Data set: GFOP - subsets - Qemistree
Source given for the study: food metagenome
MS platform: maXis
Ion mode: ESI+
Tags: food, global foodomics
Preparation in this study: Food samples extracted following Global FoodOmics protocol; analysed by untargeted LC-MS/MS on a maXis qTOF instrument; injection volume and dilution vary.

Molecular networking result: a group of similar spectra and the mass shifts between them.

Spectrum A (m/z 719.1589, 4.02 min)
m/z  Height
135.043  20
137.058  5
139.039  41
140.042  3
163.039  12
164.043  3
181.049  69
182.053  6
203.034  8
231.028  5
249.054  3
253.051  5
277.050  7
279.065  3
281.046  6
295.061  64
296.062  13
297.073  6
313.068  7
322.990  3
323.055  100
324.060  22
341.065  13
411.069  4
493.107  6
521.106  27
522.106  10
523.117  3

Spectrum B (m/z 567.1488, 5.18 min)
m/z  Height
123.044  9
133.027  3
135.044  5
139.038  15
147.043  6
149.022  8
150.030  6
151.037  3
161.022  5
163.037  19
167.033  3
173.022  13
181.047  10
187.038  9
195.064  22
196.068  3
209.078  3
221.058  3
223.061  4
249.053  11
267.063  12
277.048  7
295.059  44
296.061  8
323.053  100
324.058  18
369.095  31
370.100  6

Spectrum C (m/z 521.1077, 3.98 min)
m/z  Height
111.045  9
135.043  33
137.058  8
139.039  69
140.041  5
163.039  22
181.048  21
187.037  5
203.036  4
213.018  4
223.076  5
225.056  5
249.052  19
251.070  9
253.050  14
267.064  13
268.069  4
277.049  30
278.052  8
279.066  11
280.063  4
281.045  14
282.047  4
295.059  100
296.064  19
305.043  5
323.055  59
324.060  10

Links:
A - C: 198.051 (+C9H10O5)
A - B: 152.010 (+C7H4O4)

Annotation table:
A: Salvianolic acid B, C36H30O16, [M+H]+, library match (level 2). SMILES O=C(C=Cc1ccc(O)c2c1C(C(=O)OC(Cc1ccc(O)c(O)c1)C(=O)O)C(c1ccc(O)c(O)c1)O2)OC(Cc1ccc(O)c(O)c1)C(=O)O. Belongs to 2-arylbenzofuran flavonoids.
C: C27H21O11+; most likely C27H20O11 as [M+H]+. No structure assigned. Estimated probability 0.97. Possibly an in-source product of A.
B: C29H27O12+; most likely C29H26O12 as [M+H]+. No structure assigned.
